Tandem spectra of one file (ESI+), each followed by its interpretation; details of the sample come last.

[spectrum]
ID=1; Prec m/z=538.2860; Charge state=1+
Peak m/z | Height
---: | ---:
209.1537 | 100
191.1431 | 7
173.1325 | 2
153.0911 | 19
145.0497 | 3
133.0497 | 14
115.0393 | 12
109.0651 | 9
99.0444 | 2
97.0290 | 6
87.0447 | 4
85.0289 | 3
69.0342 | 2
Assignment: Likely formula C24H40O12 ([M+NH4]+, ion C24H44NO12+). Confidence 0.99. RT = 3.9 min.
Peak formulas, by exact mass: 97.0290: C5H5O2+ | 109.0651: C7H9O+ | 115.0393: C5H7O3+ | 133.0497: C5H9O4+ | 153.0911: C9H13O2+ | 191.1431: C13H19O+ | 209.1537: C13H21O2+

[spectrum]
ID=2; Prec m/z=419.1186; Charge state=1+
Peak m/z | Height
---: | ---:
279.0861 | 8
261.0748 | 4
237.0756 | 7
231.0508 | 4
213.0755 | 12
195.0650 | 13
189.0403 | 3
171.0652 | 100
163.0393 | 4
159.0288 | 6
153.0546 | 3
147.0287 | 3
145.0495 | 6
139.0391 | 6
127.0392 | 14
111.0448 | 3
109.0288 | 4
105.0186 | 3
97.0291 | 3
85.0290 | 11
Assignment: Likely formula C17H22O12 ([M+H]+, ion C17H23O12+). Class: Organooxygen compounds. Confidence 0.99. RT = 3.8 min.
Possible structures for C17H22O12 [M+H]+ (probability): COc1cc(OC2OC(COC(=O)CC(=O)O)C(O)C(O)C2O)cc(OC)c1O (in silico) 0.13 | COc1cc(OC2OC(COC(=O)CC(=O)O)C(O)C(O)C2O)cc(O)c1OC (in silico) 0.06 | something else 0.81
Peak formulas, by exact mass: 85.0290: C4H5O2+ | 109.0288: C6H5O2+ | 127.0392: C6H7O3+ | 139.0391: C7H7O3+ | 145.0495: C6H9O4+ | 159.0288: C6H7O5+ | 171.0652: C8H11O4+ | 195.0650: C10H11O4+ | 213.0755: C10H13O5+ | 237.0756: C12H13O5+

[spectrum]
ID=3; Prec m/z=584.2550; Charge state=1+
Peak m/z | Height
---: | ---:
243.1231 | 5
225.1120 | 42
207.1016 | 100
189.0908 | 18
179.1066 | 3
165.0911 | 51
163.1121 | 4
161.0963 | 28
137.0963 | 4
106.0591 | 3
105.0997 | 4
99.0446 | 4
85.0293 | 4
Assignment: Likely formula C24H38O15 ([M+NH4]+, ion C24H42NO15+). Confidence 0.99. RT = 3.9 min.
Peak formulas, by exact mass: 99.0446: C5H7O2+ | 161.0963: C11H13O+ | 163.1121: C11H15O+ | 165.0911: C10H13O2+ | 189.0908: C12H13O2+ | 207.1016: C12H15O3+ | 225.1120: C12H17O4+ | 243.1231: C12H19O5+

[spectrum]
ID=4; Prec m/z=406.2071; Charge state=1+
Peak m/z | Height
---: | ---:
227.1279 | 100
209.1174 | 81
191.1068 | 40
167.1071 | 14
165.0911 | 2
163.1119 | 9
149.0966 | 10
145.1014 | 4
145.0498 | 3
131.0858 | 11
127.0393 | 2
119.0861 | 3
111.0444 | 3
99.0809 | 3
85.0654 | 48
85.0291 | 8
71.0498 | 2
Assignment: C18H28O9, seen as [M+NH4]+. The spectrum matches 12:4+3O fatty acyl hexoside, O=C(O)CC1CCC(=O)C1CC=CCCOC1OC(CO)C(O)C(O)C1O (MSI level 2). A positional isomer or stereoisomer could give the same spectrum. (Lipids and lipid-like molecules > Fatty Acyls). RT = 3.9 min.
Peak formulas, by exact mass: 71.0498: C4H7O+ | 85.0291: C4H5O2+ | 85.0654: C5H9O+ | 99.0809: C6H11O+ | 111.0444: C6H7O2+ | 127.0393: C6H7O3+ | 131.0858: C10H11+ | 145.0498: C6H9O4+ | 145.1014: C11H13+ | 149.0966: C10H13O+ | 163.1119: C11H15O+ | 165.0911: C10H13O2+ | 167.1071: C10H15O2+ | 191.1068: C12H15O2+ | 209.1174: C12H17O3+ | 227.1279: C12H19O4+

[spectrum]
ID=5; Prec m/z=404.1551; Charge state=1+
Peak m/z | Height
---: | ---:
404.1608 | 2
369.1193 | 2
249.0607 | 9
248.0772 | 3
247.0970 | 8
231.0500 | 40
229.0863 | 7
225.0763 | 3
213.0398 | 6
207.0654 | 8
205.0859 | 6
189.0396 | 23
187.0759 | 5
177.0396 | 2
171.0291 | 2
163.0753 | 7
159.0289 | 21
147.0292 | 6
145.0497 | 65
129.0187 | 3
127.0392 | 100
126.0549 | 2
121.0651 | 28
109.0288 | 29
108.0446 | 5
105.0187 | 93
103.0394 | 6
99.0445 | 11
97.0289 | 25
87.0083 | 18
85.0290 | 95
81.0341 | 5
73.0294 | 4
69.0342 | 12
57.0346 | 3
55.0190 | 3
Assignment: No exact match. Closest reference: a known compound, Cc1cc(OC2OC(COC(=O)CC(=O)O)C(O)C(O)C2O)c(C(C)C)cc1O ([M+NH4]+ 432.1864), shifted by -28.0313 (-C2H4). Formula C17H22O10, [M+NH4]+. The scaffold is a hypothesis. RT = 3.9 min.
Peak formulas, by exact mass: 55.0190: C3H3O+ | 57.0346: C3H5O+ | 69.0342: C4H5O+ | 73.0294: C3H5O2+ | 81.0341: C5H5O+ | 85.0290: C4H5O2+ | 87.0083: C3H3O3+ | 97.0289: C5H5O2+ | 99.0445: C5H7O2+ | 103.0394: C4H7O3+ | 105.0187: C3H5O4+ | 108.0446: C6H6NO+ | 109.0288: C6H5O2+ | 121.0651: C8H9O+ | 126.0549: C6H8NO2+ | 127.0392: C6H7O3+ | 129.0187: C5H5O4+ | 145.0497: C6H9O4+ | 147.0292: C5H7O5+ | 159.0289: C6H7O5+ | 163.0753: C10H11O2+ | 171.0291: C7H7O5+ | 189.0396: C7H9O6+ | 213.0398: C9H9O6+ | 231.0500: C9H11O7+ | 404.1608: C17H26NO10+ (precursor)

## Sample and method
Source: Cercis canadensis
Instrument: Orbitrap Fusion
Setting: botanical garden, adult live plants
Project: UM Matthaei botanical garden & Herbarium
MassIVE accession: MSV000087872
